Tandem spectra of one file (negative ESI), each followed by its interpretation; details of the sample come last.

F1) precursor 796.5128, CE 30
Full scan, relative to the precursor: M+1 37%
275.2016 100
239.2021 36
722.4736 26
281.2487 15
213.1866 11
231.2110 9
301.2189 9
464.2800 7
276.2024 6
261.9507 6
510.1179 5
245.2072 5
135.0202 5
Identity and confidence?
Main product ions: 281.2487 C18H33O2-, 275.2016 C18H27O2-, 239.2021 C15H27O2-. Fragments are those of a phosphatidylcholine. Mass fits PC 15:1_18:4, C41H72NO8P, as [M+CH3COO]-. Double-bond positions are not determined. Observed at 6.5 min.

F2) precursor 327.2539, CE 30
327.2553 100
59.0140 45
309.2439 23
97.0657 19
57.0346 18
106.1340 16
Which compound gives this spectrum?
Composition C19H35O4-; not identified further. (p = 0.98). Observed at 6.5 min.

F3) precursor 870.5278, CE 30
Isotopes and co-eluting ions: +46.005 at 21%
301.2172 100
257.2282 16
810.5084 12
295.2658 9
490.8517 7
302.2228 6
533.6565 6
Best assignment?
Head-group and chain ions give phosphatidylcholine: PC 20:5_20:5, C48H76NO8P, [M+HCOO]-. Observed at 6.6 min.

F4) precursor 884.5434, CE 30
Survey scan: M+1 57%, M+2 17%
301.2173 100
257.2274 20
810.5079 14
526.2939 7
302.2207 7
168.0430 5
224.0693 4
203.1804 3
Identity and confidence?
[M+CH3COO]- of PC 20:5_20:5, C48H76NO8P (rule-based lipid annotation). Observed at 6.6 min.

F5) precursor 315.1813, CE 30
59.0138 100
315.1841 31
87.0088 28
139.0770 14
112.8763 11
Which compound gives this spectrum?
Main product ions: 139.0770 C8H11O2-, 87.0088 C3H3O3-, 59.0138 C2H3O2-. Composition C16H27O6-; not identified further. (p = 0.97). Observed at 6.7 min.

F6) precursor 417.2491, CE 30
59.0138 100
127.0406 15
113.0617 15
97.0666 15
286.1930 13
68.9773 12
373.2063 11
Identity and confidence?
Composition C21H37O8-; not identified further. (p = 0.97). Observed at 6.7 min.

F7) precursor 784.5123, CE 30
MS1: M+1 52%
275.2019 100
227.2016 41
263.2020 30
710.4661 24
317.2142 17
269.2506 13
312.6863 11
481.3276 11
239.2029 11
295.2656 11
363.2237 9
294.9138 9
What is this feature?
Main product ions: 275.2019 C18H27O2-, 263.2020 C17H27O2-, 227.2016 C14H27O2-. C42H75NO10P-; most likely C40H72NO8P as [M+CH3COO]-. No structure assigned. Likely class: Glycerophospholipids. (p = 0.93). Observed at 6.7 min.

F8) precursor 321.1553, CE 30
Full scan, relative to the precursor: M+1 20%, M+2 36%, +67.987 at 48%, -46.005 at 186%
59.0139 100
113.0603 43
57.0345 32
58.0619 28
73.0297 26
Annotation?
Composition C14H25O8-; not identified further. (p = 0.90). Observed at 6.7 min.

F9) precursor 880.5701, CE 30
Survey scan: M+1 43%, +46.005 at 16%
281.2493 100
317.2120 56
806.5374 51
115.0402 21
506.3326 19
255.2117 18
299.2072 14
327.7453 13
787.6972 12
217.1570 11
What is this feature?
C48H83NO11P-; most likely C46H80NO9P as [M+CH3COO]-. No structure assigned. (p = 0.99). Observed at 6.8 min.

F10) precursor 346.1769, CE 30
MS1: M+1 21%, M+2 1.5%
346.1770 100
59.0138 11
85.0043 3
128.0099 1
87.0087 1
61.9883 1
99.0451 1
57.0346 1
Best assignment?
Best ion formula, uncertain: C18H24N3O4-. (p = 0.61). Observed at 6.8 min.
Candidates for C18H25N3O4 [M-H]-, with the chance of each: CC(C)(C)c1cc(Cn2c(=O)[nH]c(=O)[nH]c2=O)cc(C(C)(C)C)c1O (28%); CC(C)(C)C(c1ccc(O)cc1)(n1c(=O)[nH]c(=O)[nH]c1=O)C(C)(C)C (5%); CC(C)(C)c1cc(C(O)n2c(=O)[nH]c(=O)[nH]c2=O)cc(C(C)(C)C)c1 (3%); other (64%)

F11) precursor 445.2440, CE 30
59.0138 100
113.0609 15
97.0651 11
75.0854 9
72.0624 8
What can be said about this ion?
Composition C22H37O9-; not identified further. (p = 0.91). Observed at 6.9 min.

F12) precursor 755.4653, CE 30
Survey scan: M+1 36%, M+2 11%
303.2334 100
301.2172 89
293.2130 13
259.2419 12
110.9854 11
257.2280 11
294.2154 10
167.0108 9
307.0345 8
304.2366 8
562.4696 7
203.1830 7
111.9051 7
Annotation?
Peaks explained: 303.2334 C20H31O2-, 301.2172 C20H29O2-, 293.2130 C18H29O3-, 110.9854 CH4O4P-. C44H68O8P-; most likely C44H69O8P as [M-H]-. No structure assigned. (p = 0.98). Observed at 6.9 min.
Candidates for C44H69O8P [M-H]-, with the chance of each: CCC=CCC=CCC=CCC=CCC=CCCCC(=O)OC(COC(=O)CCCC=CCC=CCC=CCC=CCCCCC)COP(=O)(O)OC (in silico) (15%); other (85%)

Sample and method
Sample origin: Caenorhabditis elegans
Acquired on: Thermo Orbitrap ID-X Tribrid
Genotype: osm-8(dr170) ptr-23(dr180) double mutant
Medium: NGM plates with OP50, 51 mM NaCl
Material: whole worms (day 1 adults)
Method: negative mode lipidomics, C18
Time: day 1 adult
Sample metadata: sample source: C.Elegans tissue
Study: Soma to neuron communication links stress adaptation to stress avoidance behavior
